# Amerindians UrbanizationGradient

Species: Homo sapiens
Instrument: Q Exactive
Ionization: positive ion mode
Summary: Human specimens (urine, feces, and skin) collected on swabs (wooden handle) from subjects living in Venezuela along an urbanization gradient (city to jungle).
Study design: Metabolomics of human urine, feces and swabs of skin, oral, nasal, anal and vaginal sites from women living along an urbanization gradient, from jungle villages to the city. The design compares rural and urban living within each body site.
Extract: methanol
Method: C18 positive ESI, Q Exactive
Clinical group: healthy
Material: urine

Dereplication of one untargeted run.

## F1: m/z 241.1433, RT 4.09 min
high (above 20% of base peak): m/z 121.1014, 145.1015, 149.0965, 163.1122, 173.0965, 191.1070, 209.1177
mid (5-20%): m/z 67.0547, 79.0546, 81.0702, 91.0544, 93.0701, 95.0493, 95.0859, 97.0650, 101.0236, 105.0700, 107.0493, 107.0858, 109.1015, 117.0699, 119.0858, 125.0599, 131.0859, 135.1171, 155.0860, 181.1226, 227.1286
Ion C13H21O4+, likely [M+H]+ of C13H20O4; structure open.
Candidates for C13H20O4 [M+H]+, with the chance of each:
- 0.19 methyl 7-(3-hydroxy-5-oxocyclopenten-1-yl)heptanoate, COC(=O)CCCCCCC1=CC(O)CC1=O
- 0.03 methyl 7-(3-oxo-6-oxabicyclo[3.1.0]hexan-2-yl)heptanoate, COC(=O)CCCCCCC1C(=O)CC2OC21
- 0.78 other
Fragment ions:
- 67.0547: C5H7+
- 79.0546: C6H7+
- 81.0702: C6H9+
- 91.0544: C7H7+
- 93.0701: C7H9+
- 95.0493: C6H7O+
- 95.0859: C7H11+
- 97.0650: C6H9O+
- 101.0236: C4H5O3+
- 105.0700: C8H9+
- 107.0493: C7H7O+
- 107.0858: C8H11+
- 109.1015: C8H13+
- 117.0699: C9H9+
- 119.0858: C9H11+
- 121.1014: C9H13+
- 125.0599: C7H9O2+
- 131.0859: C10H11+
- 135.1171: C10H15+
- 145.1015: C11H13+
- 149.0965: C10H13O+
- 155.0860: C12H11+
- 163.1122: C11H15O+
- 173.0965: C12H13O+
- 181.1226: C11H17O2+
- 191.1070: C12H15O2+
- 209.1177: C12H17O3+
- 227.1286: C12H19O4+

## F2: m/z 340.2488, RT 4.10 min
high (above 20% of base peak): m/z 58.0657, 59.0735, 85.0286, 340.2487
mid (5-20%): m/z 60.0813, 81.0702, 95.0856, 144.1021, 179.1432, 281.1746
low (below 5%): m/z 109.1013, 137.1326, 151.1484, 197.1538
acylcarnitine; CAR 12:2; C19H33NO4; [M+H]+.
Fragment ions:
- 58.0657: C3H8N+
- 60.0813: C3H10N+
- 81.0702: C6H9+
- 85.0286: C4H5O2+
- 95.0856: C7H11+
- 109.1013: C8H13+
- 144.1021: C7H14NO2+
- 151.1484: C11H19+
- 179.1432: C12H19O+
- 197.1538: C12H21O2+
- 281.1746: C16H25O4+
- 340.2487: C19H34NO4+ precursor

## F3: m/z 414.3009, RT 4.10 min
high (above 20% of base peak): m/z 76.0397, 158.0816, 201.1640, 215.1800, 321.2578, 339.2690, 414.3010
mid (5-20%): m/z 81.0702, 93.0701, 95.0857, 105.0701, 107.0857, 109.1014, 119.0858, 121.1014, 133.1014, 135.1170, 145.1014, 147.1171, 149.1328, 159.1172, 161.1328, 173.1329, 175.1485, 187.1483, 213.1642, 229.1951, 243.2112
Ion formula C26H40NO3+; adduct and structure open. Likely class: Steroids and steroid derivatives.
Fragment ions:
- 76.0397: C2H6NO2+
- 81.0702: C6H9+
- 93.0701: C7H9+
- 95.0857: C7H11+
- 105.0701: C8H9+
- 107.0857: C8H11+
- 109.1014: C8H13+
- 119.0858: C9H11+
- 121.1014: C9H13+
- 133.1014: C10H13+
- 135.1170: C10H15+
- 145.1014: C11H13+
- 147.1171: C11H15+
- 149.1328: C11H17+
- 158.0816: C7H12NO3+
- 159.1172: C12H15+
- 161.1328: C12H17+
- 173.1329: C13H17+
- 175.1485: C13H19+
- 187.1483: C14H19+
- 201.1640: C15H21+
- 213.1642: C16H21+
- 215.1800: C16H23+
- 229.1951: C17H25+
- 243.2112: C18H27+
- 321.2578: C24H33+
- 339.2690: C24H35O+
- 414.3010: C26H40NO3+ precursor

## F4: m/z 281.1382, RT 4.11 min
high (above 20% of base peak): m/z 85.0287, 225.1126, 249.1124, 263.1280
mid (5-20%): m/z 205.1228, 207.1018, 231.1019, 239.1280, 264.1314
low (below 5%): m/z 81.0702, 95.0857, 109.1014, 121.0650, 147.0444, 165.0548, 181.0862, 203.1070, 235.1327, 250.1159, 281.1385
Ion C15H21O5+, likely [M+H]+ of C15H20O5; structure open.
Fragment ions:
- 81.0702: C6H9+
- 85.0287: C4H5O2+
- 95.0857: C7H11+
- 109.1014: C8H13+
- 165.0548: C9H9O3+
- 205.1228: C13H17O2+
- 207.1018: C12H15O3+
- 225.1126: C12H17O4+
- 231.1019: C14H15O3+
- 235.1327: C14H19O3+
- 239.1280: C13H19O4+
- 249.1124: C14H17O4+
- 263.1280: C15H19O4+
- 281.1385: C15H21O5+ precursor

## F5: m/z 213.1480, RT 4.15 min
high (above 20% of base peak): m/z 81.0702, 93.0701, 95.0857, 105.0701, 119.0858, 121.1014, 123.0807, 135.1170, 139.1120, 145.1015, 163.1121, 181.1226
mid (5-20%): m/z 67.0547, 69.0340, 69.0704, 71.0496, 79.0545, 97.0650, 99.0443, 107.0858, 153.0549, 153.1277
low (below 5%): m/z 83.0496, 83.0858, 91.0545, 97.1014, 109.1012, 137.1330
Ion C12H21O3+, likely [M+H]+ of C12H20O3; structure open.
Fragment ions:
- 67.0547: C5H7+
- 69.0340: C4H5O+
- 69.0704: C5H9+
- 71.0496: C4H7O+
- 79.0545: C6H7+
- 81.0702: C6H9+
- 83.0496: C5H7O+
- 83.0858: C6H11+
- 91.0545: C7H7+
- 93.0701: C7H9+
- 95.0857: C7H11+
- 97.0650: C6H9O+
- 97.1014: C7H13+
- 99.0443: C5H7O2+
- 105.0701: C8H9+
- 107.0858: C8H11+
- 109.1012: C8H13+
- 119.0858: C9H11+
- 121.1014: C9H13+
- 123.0807: C8H11O+
- 135.1170: C10H15+
- 137.1330: C10H17+
- 139.1120: C9H15O+
- 145.1015: C11H13+
- 153.1277: C10H17O+
- 163.1121: C11H15O+
- 181.1226: C11H17O2+

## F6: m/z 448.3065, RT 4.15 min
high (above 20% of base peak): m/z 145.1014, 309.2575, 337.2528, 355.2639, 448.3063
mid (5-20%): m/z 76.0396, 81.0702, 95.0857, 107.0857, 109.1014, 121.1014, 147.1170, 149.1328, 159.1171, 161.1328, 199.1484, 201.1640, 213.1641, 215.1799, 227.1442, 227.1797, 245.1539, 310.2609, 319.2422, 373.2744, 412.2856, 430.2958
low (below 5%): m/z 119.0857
Ion formula C26H42NO5+; adduct and structure open. Likely class: Steroids and steroid derivatives.
Fragment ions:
- 76.0396: C2H6NO2+
- 81.0702: C6H9+
- 95.0857: C7H11+
- 107.0857: C8H11+
- 109.1014: C8H13+
- 119.0857: C9H11+
- 121.1014: C9H13+
- 145.1014: C11H13+
- 147.1170: C11H15+
- 149.1328: C11H17+
- 159.1171: C12H15+
- 161.1328: C12H17+
- 199.1484: C15H19+
- 201.1640: C15H21+
- 213.1641: C16H21+
- 215.1799: C16H23+
- 227.1442: C16H19O+
- 227.1797: C17H23+
- 245.1539: C16H21O2+
- 309.2575: C23H33+
- 319.2422: C24H31+
- 337.2528: C24H33O+
- 355.2639: C24H35O2+
- 373.2744: C24H37O3+
- 412.2856: C26H38NO3+
- 430.2958: C26H40NO4+
- 448.3063: C26H42NO5+ precursor

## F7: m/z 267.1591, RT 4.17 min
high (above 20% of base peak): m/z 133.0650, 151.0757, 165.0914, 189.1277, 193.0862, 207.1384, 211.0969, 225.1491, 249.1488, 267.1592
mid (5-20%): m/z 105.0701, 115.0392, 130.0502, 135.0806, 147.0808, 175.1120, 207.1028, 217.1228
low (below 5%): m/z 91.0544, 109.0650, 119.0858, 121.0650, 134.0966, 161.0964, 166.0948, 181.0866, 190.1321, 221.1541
Ion formula C15H23O4+; adduct and structure open.
Fragment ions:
- 91.0544: C7H7+
- 105.0701: C8H9+
- 115.0392: C5H7O3+
- 119.0858: C9H11+
- 121.0650: C8H9O+
- 133.0650: C9H9O+
- 135.0806: C9H11O+
- 147.0808: C10H11O+
- 151.0757: C9H11O2+
- 165.0914: C10H13O2+
- 175.1120: C12H15O+
- 189.1277: C13H17O+
- 193.0862: C11H13O3+
- 207.1028: C12H15O3+
- 207.1384: C13H19O2+
- 211.0969: C11H15O4+
- 217.1228: C14H17O2+
- 225.1491: C13H21O3+
- 249.1488: C15H21O3+
- 267.1592: C15H23O4+ precursor

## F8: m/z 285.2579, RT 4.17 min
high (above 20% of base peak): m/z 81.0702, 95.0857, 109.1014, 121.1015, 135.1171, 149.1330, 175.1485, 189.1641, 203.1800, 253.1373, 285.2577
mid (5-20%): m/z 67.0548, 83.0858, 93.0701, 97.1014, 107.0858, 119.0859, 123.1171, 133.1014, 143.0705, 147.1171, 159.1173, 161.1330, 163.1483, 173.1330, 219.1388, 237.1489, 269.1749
Ion formula C21H33+; adduct and structure open.
Fragment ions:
- 67.0548: C5H7+
- 81.0702: C6H9+
- 83.0858: C6H11+
- 93.0701: C7H9+
- 95.0857: C7H11+
- 97.1014: C7H13+
- 107.0858: C8H11+
- 109.1014: C8H13+
- 119.0859: C9H11+
- 121.1015: C9H13+
- 123.1171: C9H15+
- 133.1014: C10H13+
- 135.1171: C10H15+
- 147.1171: C11H15+
- 149.1330: C11H17+
- 159.1173: C12H15+
- 161.1330: C12H17+
- 163.1483: C12H19+
- 173.1330: C13H17+
- 175.1485: C13H19+
- 189.1641: C14H21+
- 203.1800: C15H23+
- 285.2577: C21H33+ precursor

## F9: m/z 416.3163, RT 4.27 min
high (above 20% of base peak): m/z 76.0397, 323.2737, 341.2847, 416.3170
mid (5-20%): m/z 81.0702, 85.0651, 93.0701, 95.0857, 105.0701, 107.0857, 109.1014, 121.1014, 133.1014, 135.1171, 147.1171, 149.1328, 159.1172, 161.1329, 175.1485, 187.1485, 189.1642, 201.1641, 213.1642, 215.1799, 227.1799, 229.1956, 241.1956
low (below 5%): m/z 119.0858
Ion formula C26H42NO3+; adduct and structure open. Likely class: Steroids and steroid derivatives.
Fragment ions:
- 76.0397: C2H6NO2+
- 81.0702: C6H9+
- 85.0651: C5H9O+
- 93.0701: C7H9+
- 95.0857: C7H11+
- 105.0701: C8H9+
- 107.0857: C8H11+
- 109.1014: C8H13+
- 119.0858: C9H11+
- 121.1014: C9H13+
- 133.1014: C10H13+
- 135.1171: C10H15+
- 147.1171: C11H15+
- 149.1328: C11H17+
- 159.1172: C12H15+
- 161.1329: C12H17+
- 175.1485: C13H19+
- 187.1485: C14H19+
- 189.1642: C14H21+
- 201.1641: C15H21+
- 213.1642: C16H21+
- 215.1799: C16H23+
- 227.1799: C17H23+
- 229.1956: C17H25+
- 241.1956: C18H25+
- 323.2737: C24H35+
- 341.2847: C24H37O+
- 416.3170: C26H42NO3+ precursor

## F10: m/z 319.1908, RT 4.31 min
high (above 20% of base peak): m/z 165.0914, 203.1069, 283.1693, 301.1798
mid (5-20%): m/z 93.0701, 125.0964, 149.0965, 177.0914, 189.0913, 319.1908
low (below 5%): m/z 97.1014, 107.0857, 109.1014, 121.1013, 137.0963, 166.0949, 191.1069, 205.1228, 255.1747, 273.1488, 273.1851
Ion formula C19H27O4+; adduct and structure open.
Fragment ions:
- 93.0701: C7H9+
- 97.1014: C7H13+
- 125.0964: C8H13O+
- 137.0963: C9H13O+
- 149.0965: C10H13O+
- 165.0914: C10H13O2+
- 177.0914: C11H13O2+
- 189.0913: C12H13O2+
- 191.1069: C12H15O2+
- 203.1069: C13H15O2+
- 205.1228: C13H17O2+
- 255.1747: C18H23O+
- 273.1488: C17H21O3+
- 283.1693: C19H23O2+
- 301.1798: C19H25O3+
- 319.1908: C19H27O4+ precursor

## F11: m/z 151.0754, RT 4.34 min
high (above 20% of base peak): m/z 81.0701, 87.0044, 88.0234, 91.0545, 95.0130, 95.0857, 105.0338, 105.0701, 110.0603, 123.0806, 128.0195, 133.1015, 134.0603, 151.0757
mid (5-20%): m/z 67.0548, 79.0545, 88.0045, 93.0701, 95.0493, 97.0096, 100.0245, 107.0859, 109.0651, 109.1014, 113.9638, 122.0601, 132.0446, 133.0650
Ion formula C9H11O2+; adduct and structure open.
Fragment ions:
- 67.0548: C5H7+
- 79.0545: C6H7+
- 81.0701: C6H9+
- 91.0545: C7H7+
- 93.0701: C7H9+
- 95.0130: C5H3O2+
- 95.0493: C6H7O+
- 95.0857: C7H11+
- 105.0338: C7H5O+
- 105.0701: C8H9+
- 107.0859: C8H11+
- 109.0651: C7H9O+
- 123.0806: C8H11O+
- 133.0650: C9H9O+
- 151.0757: C9H11O2+ precursor

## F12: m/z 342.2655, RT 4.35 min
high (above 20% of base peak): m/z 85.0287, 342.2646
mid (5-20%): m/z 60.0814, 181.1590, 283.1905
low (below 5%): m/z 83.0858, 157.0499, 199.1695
Fragments are those of a acylcarnitine. Mass fits CAR 12:1, C19H35NO4, as [M+H]+.
Fragment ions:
- 60.0814: C3H10N+
- 85.0287: C4H5O2+
- 157.0499: C7H9O4+
- 181.1590: C12H21O+
- 283.1905: C16H27O4+
- 342.2646: C19H36NO4+ precursor

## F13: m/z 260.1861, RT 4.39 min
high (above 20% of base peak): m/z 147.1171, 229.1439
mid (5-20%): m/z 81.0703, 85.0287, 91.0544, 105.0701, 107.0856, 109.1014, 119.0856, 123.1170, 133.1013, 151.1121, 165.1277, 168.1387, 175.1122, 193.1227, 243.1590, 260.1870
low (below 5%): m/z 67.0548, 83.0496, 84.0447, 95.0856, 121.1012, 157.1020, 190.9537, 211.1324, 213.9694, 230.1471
Ion formula C13H26NO4+; adduct and structure open.
Fragment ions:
- 67.0548: C5H7+
- 81.0703: C6H9+
- 85.0287: C4H5O2+
- 91.0544: C7H7+
- 105.0701: C8H9+
- 107.0856: C8H11+
- 109.1014: C8H13+
- 119.0856: C9H11+
- 123.1170: C9H15+
- 133.1013: C10H13+
- 147.1171: C11H15+
- 151.1121: C10H15O+
- 157.1020: C12H13+
- 165.1277: C11H17O+
- 168.1387: C10H18NO+
- 175.1122: C12H15O+
- 193.1227: C12H17O2+
- 211.1324: C12H19O3+
- 229.1439: C12H21O4+
- 243.1590: C13H23O4+
- 260.1870: C13H26NO4+ precursor

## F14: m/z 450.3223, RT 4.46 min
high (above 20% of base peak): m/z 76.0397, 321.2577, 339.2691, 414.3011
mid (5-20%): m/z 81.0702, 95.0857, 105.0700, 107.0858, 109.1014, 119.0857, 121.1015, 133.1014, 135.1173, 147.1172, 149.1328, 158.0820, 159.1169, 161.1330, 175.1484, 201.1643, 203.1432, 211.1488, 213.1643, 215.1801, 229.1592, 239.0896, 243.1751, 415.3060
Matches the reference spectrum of Glycoursodeoxycholic acid. Formula C26H43NO5, ion [M+H]+, structure CC(CCC(=O)NCC(=O)O)C1CCC2C3C(O)CC4CC(O)CCC4(C)C3CCC12C. The spectrum does not separate it from glycodeoxycholic acid (CC(CCC(=O)NCC(=O)O)C1CCC2C3CCC4CC(O)CCC4(C)C3CC(O)C12C). Compound class: Lipids and lipid-like molecules / Steroids and steroid derivatives.
Fragment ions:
- 76.0397: C2H6NO2+
- 81.0702: C6H9+
- 95.0857: C7H11+
- 105.0700: C8H9+
- 107.0858: C8H11+
- 109.1014: C8H13+
- 119.0857: C9H11+
- 121.1015: C9H13+
- 133.1014: C10H13+
- 135.1173: C10H15+
- 147.1172: C11H15+
- 149.1328: C11H17+
- 158.0820: C7H12NO3+
- 159.1169: C12H15+
- 161.1330: C12H17+
- 175.1484: C13H19+
- 201.1643: C15H21+
- 203.1432: C14H19O+
- 211.1488: C16H19+
- 213.1643: C16H21+
- 215.1801: C16H23+
- 229.1592: C16H21O+
- 321.2577: C24H33+
- 339.2691: C24H35O+
- 414.3011: C26H40NO3+

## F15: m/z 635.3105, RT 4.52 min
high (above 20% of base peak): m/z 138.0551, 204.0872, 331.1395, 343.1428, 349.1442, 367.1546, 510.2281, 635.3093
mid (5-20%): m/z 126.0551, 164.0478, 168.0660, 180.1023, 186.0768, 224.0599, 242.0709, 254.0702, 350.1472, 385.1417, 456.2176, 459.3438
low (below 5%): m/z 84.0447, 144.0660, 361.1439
Unknown.

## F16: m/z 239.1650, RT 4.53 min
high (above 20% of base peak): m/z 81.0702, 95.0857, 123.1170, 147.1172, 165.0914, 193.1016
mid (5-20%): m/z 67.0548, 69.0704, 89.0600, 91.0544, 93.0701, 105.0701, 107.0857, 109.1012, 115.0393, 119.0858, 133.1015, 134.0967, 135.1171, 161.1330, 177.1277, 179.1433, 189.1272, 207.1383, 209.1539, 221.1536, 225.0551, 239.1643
Ion formula C14H23O3+; adduct and structure open.
Fragment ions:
- 67.0548: C5H7+
- 69.0704: C5H9+
- 81.0702: C6H9+
- 91.0544: C7H7+
- 93.0701: C7H9+
- 95.0857: C7H11+
- 105.0701: C8H9+
- 107.0857: C8H11+
- 109.1012: C8H13+
- 115.0393: C5H7O3+
- 119.0858: C9H11+
- 123.1170: C9H15+
- 133.1015: C10H13+
- 135.1171: C10H15+
- 147.1172: C11H15+
- 161.1330: C12H17+
- 165.0914: C10H13O2+
- 177.1277: C12H17O+
- 179.1433: C12H19O+
- 189.1272: C13H17O+
- 207.1383: C13H19O2+
- 209.1539: C13H21O2+
- 221.1536: C14H21O2+
- 239.1643: C14H23O3+ precursor

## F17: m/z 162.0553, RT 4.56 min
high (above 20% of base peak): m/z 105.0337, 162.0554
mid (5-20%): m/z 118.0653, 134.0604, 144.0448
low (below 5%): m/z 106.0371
Ion formula C9H8NO2+; adduct and structure open.
Fragment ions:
- 105.0337: C7H5O+
- 118.0653: C8H8N+
- 134.0604: C8H8NO+
- 144.0448: C9H6NO+
- 162.0554: C9H8NO2+ precursor

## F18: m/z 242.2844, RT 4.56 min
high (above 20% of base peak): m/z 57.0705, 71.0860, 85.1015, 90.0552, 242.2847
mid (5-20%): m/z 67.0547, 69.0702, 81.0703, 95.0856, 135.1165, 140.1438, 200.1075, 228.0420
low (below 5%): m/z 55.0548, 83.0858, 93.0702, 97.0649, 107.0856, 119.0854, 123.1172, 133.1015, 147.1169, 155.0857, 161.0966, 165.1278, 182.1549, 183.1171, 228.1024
Ion formula C16H36N+; adduct and structure open.
Fragment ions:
- 55.0548: C4H7+
- 57.0705: C4H9+
- 69.0702: C5H9+
- 71.0860: C5H11+
- 83.0858: C6H11+
- 85.1015: C6H13+
- 242.2847: C16H36N+ precursor

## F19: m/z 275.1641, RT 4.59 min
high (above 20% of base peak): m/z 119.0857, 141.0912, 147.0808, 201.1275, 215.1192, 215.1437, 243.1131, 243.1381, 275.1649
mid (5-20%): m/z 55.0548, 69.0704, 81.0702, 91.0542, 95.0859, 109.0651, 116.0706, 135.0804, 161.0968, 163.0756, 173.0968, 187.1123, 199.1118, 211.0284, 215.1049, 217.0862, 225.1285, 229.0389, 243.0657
Ion formula C17H23O3+; adduct and structure open.
Fragment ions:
- 55.0548: C4H7+
- 69.0704: C5H9+
- 81.0702: C6H9+
- 91.0542: C7H7+
- 95.0859: C7H11+
- 109.0651: C7H9O+
- 119.0857: C9H11+
- 135.0804: C9H11O+
- 141.0912: C8H13O2+
- 147.0808: C10H11O+
- 161.0968: C11H13O+
- 163.0756: C10H11O2+
- 173.0968: C12H13O+
- 187.1123: C13H15O+
- 199.1118: C14H15O+
- 201.1275: C14H17O+
- 215.1437: C15H19O+
- 217.0862: C13H13O3+
- 225.1285: C16H17O+
- 243.1381: C16H19O2+
- 275.1649: C17H23O3+ precursor

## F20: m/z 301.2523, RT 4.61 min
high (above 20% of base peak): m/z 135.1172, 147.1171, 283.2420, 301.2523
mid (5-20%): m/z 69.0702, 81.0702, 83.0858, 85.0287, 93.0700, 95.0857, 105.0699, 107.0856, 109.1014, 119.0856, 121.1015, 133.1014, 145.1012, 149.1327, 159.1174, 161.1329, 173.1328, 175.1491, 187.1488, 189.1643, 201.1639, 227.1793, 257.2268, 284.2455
Ion formula C21H33O+; adduct and structure open. Likely class: Steroids and steroid derivatives.
Fragment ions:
- 69.0702: C5H9+
- 81.0702: C6H9+
- 83.0858: C6H11+
- 93.0700: C7H9+
- 95.0857: C7H11+
- 105.0699: C8H9+
- 107.0856: C8H11+
- 109.1014: C8H13+
- 119.0856: C9H11+
- 121.1015: C9H13+
- 133.1014: C10H13+
- 135.1172: C10H15+
- 145.1012: C11H13+
- 147.1171: C11H15+
- 149.1327: C11H17+
- 159.1174: C12H15+
- 161.1329: C12H17+
- 173.1328: C13H17+
- 175.1491: C13H19+
- 187.1488: C14H19+
- 189.1643: C14H21+
- 201.1639: C15H21+
- 227.1793: C17H23+
- 257.2268: C19H29+
- 283.2420: C21H31+
- 301.2523: C21H33O+ precursor
